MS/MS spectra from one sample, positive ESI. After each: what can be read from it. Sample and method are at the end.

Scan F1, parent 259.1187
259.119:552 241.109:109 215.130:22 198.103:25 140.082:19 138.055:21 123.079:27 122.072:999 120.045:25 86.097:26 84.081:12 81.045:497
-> Ion C13H15N4O2+, likely [M+H]+ of C13H14N4O2; structure open. Confidence 0.76. tR 6.3 min.
Ranked candidates for C13H14N4O2 [M+H]+: Cc1ncc(CNc2ccc(C(=O)O)cc2)c(N)n1 (in silico) (15%); other (85%)
Peaks: 259.119 precursor; 241.109 C13H13N4O+ (H2O lost); 122.072 C6H8N3+; 81.045 C4H5N2+

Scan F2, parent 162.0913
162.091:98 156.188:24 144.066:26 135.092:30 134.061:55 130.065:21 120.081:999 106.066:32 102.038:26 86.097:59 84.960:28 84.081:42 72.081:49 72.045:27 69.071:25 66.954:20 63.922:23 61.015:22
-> Ion formula C10H12NO+; adduct and structure open. Confidence 1.00. tR 6.3 min.
Peaks: 162.091 precursor; 134.061 C8H8NO+ (C2H4 lost); 120.081 C8H10N+ (C2H2O lost)

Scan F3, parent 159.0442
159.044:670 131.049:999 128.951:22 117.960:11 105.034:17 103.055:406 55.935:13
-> Ion formula C10H7O2+; adduct and structure open. Confidence 1.00. tR 6.3 min.
Peaks: 159.044 precursor; 131.049 C9H7O+ (CO lost); 103.055 C8H7+ (C2O2 lost)

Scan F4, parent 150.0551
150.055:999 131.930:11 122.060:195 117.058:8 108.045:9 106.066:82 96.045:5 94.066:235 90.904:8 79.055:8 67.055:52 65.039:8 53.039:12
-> Ion formula C8H8NO2+; adduct and structure open. Confidence 1.00. tR 6.3 min.
Peaks: 150.055 precursor; 122.060 C7H8NO+ (CO lost); 106.066 C7H8N+ (CO2 lost); 94.066 C6H8N+ (C2O2 lost); 67.055 C5H7+ (C3HNO2 lost); 53.039 C4H5+ (C4H3NO2 lost)

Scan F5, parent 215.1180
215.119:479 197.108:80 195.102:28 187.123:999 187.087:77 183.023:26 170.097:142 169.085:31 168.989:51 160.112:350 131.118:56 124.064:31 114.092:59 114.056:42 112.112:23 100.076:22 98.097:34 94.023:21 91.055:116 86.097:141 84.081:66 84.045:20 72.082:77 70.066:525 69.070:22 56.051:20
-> Ion formula C13H15N2O+; adduct and structure open. Confidence 0.97. tR 6.3 min.
Peaks: 215.119 precursor; 197.108 C13H13N2+ (H2O lost); 187.123 C12H15N2+ (CO lost); 187.087 C11H11N2O+ (C2H4 lost); 170.097 C12H12N+ (CH3NO lost); 160.112 C11H14N+ (C2HNO lost); 91.055 C7H7+; 84.081 C5H10N+; 72.082 C4H10N+; 70.066 C4H8N+

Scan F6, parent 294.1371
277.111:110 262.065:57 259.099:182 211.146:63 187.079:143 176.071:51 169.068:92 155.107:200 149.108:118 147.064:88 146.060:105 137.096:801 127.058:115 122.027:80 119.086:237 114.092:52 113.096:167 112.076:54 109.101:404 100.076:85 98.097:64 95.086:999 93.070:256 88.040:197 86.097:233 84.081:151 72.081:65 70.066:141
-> Ion C12H24NO5S+, likely [M+H]+ of C12H23NO5S; structure open. Confidence 0.92. tR 6.3 min.
Ranked candidates for C12H23NO5S [M+H]+: CCCCCC(O)C(CC(=O)O)SCC(N)C(=O)O (in silico) (8%); CCCCC(O)CC(CC(=O)O)SCC(N)C(=O)O (in silico) (3%); other (89%)
Peaks: 277.111 C12H21O5S+ (NH3 lost); 187.079 C9H15O2S+; 176.071 C10H10NO2+; 155.107 C9H15O2+; 146.060 C9H8NO+; 137.096 C9H13O+; 127.058 C7H11S+; 122.027 C3H8NO2S+; 119.086 C9H11+; 114.092 C6H12NO+; 113.096 C7H13O+; 112.076 C6H10NO+; 109.101 C8H13+; 100.076 C5H10NO+; 98.097 C6H12N+; 95.086 C7H11+; 93.070 C7H9+; 88.040 C3H6NO2+; 86.097 C5H12N+; 84.081 C5H10N+; 72.081 C4H10N+; 70.066 C4H8N+

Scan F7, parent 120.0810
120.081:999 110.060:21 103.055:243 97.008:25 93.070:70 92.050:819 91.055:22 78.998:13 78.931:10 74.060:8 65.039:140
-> Ion formula C8H10N+; adduct and structure open. Possibly formed in the source. Confidence 1.00. tR 6.4 min.
Peaks: 120.081 precursor; 103.055 C8H7+ (NH3 lost); 93.070 C7H9+ (HCN lost); 92.050 C6H6N+ (C2H4 lost); 65.039 C5H5+ (C3H5N lost)

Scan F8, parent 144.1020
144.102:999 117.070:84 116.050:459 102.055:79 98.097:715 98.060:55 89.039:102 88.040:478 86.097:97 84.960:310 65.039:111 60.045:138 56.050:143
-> Ion formula C7H14NO2+; adduct and structure open. Class: Carboxylic acids and derivatives. Confidence 0.97. tR 6.4 min.
Peaks: 144.102 precursor; 102.055 C4H8NO2+ (C3H6 lost); 98.097 C6H12N+ (CH2O2 lost); 98.060 C5H8NO+ (C2H6O lost); 88.040 C3H6NO2+ (C4H8 lost); 86.097 C5H12N+ (C2H2O2 lost); 65.039 C5H5+ (C2H9NO2 lost); 60.045 C2H6NO+ (C5H8O lost); 56.050 C3H6N+ (C4H8O2 lost)

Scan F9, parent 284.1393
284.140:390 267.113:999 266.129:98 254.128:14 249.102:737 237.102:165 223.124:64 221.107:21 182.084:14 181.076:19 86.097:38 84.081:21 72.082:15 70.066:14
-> Ion C16H18N3O2+, likely [M+H]+ of C16H17N3O2; structure open. Confidence 0.94. tR 6.4 min.
Peaks: 284.140 precursor; 267.113 C16H15N2O2+ (NH3 lost); 266.129 C16H16N3O+ (H2O lost); 249.102 C16H13N2O+ (H2O + NH3 lost); 237.102 C15H13N2O+ (CH5NO lost); 223.124 C15H15N2+ (CH3NO2 lost)

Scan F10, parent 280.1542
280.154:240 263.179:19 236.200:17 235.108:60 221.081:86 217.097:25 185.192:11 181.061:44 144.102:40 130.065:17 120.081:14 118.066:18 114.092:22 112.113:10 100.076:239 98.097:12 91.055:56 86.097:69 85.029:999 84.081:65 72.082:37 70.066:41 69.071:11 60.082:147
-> Ion formula C15H22NO4+; adduct and structure open. Confidence 1.00. tR 6.4 min.
Peaks: 280.154 precursor; 221.081 C12H13O4+ (C3H9N lost); 100.076 C5H10NO+; 91.055 C7H7+; 86.097 C5H12N+; 85.029 C4H5O2+; 84.081 C5H10N+; 70.066 C4H8N+; 60.082 C3H10N+

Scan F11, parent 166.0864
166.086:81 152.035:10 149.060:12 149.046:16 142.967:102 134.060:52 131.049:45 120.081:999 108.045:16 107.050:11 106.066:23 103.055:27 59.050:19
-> Ion formula C9H12NO2+; adduct and structure open. Confidence 1.00. tR 6.4 min.
Peaks: 166.086 precursor; 134.060 C8H8NO+ (CH4O lost); 131.049 C9H7O+ (H2O + NH3 lost); 120.081 C8H10N+ (CH2O2 lost)

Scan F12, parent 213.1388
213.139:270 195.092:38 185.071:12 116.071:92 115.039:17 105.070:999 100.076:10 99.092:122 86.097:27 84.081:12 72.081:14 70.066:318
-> Ion formula C14H17N2+; adduct and structure open. Confidence 1.00. tR 6.4 min.
Ranked candidates for C14H17N2 [M]+: 4-methyl-1-[(3-methylphenyl)methyl]pyridin-1-ium-2-amine, Cc1cccc(C[n+]2ccc(C)cc2N)c1 (13%); 3-methyl-1-[(3-methylphenyl)methyl]pyridin-1-ium-2-amine, Cc1cccc(C[n+]2cccc(C)c2N)c1 (10%); 5-methyl-1-[(3-methylphenyl)methyl]pyridin-1-ium-2-amine, Cc1cccc(C[n+]2cc(C)ccc2N)c1 (8%); other (69%)
Peaks: 213.139 precursor; 105.070 C8H9+; 99.092 C5H11N2+; 70.066 C4H8N+

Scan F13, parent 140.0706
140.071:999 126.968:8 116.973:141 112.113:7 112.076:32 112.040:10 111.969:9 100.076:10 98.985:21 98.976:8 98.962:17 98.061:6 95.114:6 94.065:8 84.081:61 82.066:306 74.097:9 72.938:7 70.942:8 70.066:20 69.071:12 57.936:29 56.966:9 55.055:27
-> Ion C7H10NO2+, likely [M+H]+ of C7H9NO2; structure open. Confidence 0.95. tR 6.5 min.
Peaks: 140.071 precursor; 112.076 C6H10NO+ (CO lost); 84.081 C5H10N+ (C2O2 lost); 82.066 C5H8N+ (C2H2O2 lost); 70.066 C4H8N+ (C3H2O2 lost); 55.055 C4H7+ (C3H3NO2 lost)

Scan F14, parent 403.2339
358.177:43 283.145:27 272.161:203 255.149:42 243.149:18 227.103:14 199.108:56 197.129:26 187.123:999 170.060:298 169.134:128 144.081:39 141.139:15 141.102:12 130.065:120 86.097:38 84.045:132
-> Ion C21H31N4O4+, likely [M+H]+ of C21H30N4O4; structure open. Confidence 1.00. tR 6.5 min.
Ranked candidates for C21H30N4O4 [M+H]+: CC(C)CC(NC(=O)C(Cc1c[nH]c2ccccc12)N(C)C)C(=O)NCC(=O)O (in silico) (12%); other (88%)
Peaks: 358.177 C19H24N3O4+ (C2H7N lost); 272.161 C12H22N3O4+; 199.108 C9H15N2O3+; 187.123 C12H15N2+; 170.060 C11H8NO+; 169.134 C9H17N2O+; 130.065 C9H8N+; 84.045 C4H6NO+

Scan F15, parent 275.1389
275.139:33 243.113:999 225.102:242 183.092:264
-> Ion C15H19N2O3+, likely [M+H]+ of C15H18N2O3; structure open. Confidence 0.96. tR 6.5 min.
Peaks: 275.139 precursor; 243.113 C14H15N2O2+ (CH4O lost); 225.102 C14H13N2O+ (CH6O2 lost); 183.092 C12H11N2+ (C3H8O3 lost)

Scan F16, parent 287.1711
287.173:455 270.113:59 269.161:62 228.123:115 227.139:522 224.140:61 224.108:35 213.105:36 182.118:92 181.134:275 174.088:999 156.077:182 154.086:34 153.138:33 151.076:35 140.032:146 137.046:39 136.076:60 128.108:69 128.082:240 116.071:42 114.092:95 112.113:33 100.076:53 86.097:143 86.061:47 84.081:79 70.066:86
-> Ion C12H23N4O4+, likely [M+H]+ of C12H22N4O4; structure open. Confidence 0.96. tR 6.5 min.
Peaks: 287.173 precursor; 269.161 C12H21N4O3+ (H2O lost); 228.123 C11H18NO4+ (CH5N3 lost); 227.139 C11H19N2O3+ (CH4N2O lost); 224.140 C11H18N3O2+ (CH5NO2 lost); 182.118 C10H16NO2+; 181.134 C10H17N2O+; 174.088 C6H12N3O3+; 156.077 C6H10N3O2+; 136.076 C8H10NO+; 128.108 C7H14NO+; 128.082 C5H10N3O+; 116.071 C5H10NO2+; 114.092 C6H12NO+; 100.076 C5H10NO+; 86.097 C5H12N+; 86.061 C4H8NO+; 84.081 C5H10N+; 70.066 C4H8N+

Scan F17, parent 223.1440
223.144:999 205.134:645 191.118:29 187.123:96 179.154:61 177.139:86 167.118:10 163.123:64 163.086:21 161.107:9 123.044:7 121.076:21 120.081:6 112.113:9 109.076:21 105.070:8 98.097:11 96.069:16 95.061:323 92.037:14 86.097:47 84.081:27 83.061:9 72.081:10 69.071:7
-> Ion formula C12H19N2O2+; adduct and structure open. Confidence 0.99. tR 6.5 min.
Peaks: 223.144 precursor; 205.134 C12H17N2O+ (H2O lost); 191.118 C11H15N2O+ (CH4O lost); 187.123 C12H15N2+ (2 H2O lost); 177.139 C11H17N2+ (CH2O2 lost); 163.123 C10H15N2+ (C2H4O2 lost); 95.061 C5H7N2+; 86.097 C5H12N+; 84.081 C5H10N+

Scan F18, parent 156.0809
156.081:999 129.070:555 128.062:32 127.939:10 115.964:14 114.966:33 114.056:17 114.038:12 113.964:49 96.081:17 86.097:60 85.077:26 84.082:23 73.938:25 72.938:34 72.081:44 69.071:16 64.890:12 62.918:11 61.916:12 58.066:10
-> Ion formula C11H10N+; adduct and structure open. Confidence 0.99. tR 6.5 min.
Peaks: 156.081 precursor; 129.070 C10H9+ (HCN lost)

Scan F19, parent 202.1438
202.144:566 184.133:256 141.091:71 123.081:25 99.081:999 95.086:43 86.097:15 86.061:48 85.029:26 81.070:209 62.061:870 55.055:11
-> Ion C10H20NO3+, likely [M+H]+ of C10H19NO3; structure open. Confidence 0.85. tR 6.5 min.
Ranked candidates for C10H19NO3 [M+H]+: CC1CCCC(CC(=O)NCCO)O1 (in silico) (10%); other (90%)
Peaks: 202.144 precursor; 184.133 C10H18NO2+ (H2O lost); 141.091 C8H13O2+ (C2H7NO lost); 99.081 C6H11O+; 95.086 C7H11+; 86.061 C4H8NO+; 81.070 C6H9+; 62.061 C2H8NO+

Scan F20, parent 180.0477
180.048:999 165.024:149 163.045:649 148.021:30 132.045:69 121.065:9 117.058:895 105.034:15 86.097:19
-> Ion C9H10NOS+, likely [M+H]+ of C9H9NOS; structure open. Confidence 0.99. tR 6.5 min.
Ranked candidates for C9H9NOS [M+H]+: 3-methylsulfinyl-1H-indole, CS(=O)c1c[nH]c2ccccc12 (15%); other (85%)
Peaks: 180.048 precursor; 165.024 C8H7NOS+•; 163.045 C9H9NS+•; 132.045 C8H6NO+ (CH4S lost); 117.058 C8H7N+•

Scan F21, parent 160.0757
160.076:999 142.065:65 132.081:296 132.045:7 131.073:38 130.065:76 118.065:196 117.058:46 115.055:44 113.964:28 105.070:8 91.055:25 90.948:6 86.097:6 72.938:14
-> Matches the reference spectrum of Indole-3-acetaldehyde. Formula C10H9NO, ion [M+H]+, structure C(C=O)c1c[nH]c2ccccc12. tR 6.5 min.
Peaks: 160.076 precursor; 142.065 C10H8N+ (H2O lost); 132.081 C9H10N+ (CO lost); 131.073 C9H9N+•; 130.065 C9H8N+ indolylmethyl (quinolinium); 118.065 C8H8N+ (C2H2O lost); 117.058 C8H7N+•; 115.055 C9H7+ (CH3NO lost); 105.070 C8H9+ (C2HNO lost); 91.055 C7H7+ (C3H3NO lost)

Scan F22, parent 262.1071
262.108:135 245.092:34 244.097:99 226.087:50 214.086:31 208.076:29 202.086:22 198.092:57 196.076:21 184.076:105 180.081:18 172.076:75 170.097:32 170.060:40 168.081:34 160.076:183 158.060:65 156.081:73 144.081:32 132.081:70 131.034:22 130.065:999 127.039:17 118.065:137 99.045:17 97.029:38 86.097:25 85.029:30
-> Ion formula C14H16NO4+; adduct and structure open. Confidence 1.00. tR 6.6 min.
Peaks: 262.108 precursor; 226.087 C14H12NO2+ (2 H2O lost); 198.092 C13H12NO+ (CH2O2 + H2O lost); 184.076 C12H10NO+ (C2H6O3 lost); 172.076 C11H10NO+ (C3H6O3 lost); 160.076 C10H10NO+; 158.060 C10H8NO+; 156.081 C11H10N+; 132.081 C9H10N+; 130.065 C9H8N+; 118.065 C8H8N+

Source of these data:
Sample origin: Caenorhabditis elegans
MS platform: Q Exactive HF
Sample metadata: material: spent medium (exo-metabolome); genotype: glo-1 null mutant; method: MS2 acquisition: top5
Data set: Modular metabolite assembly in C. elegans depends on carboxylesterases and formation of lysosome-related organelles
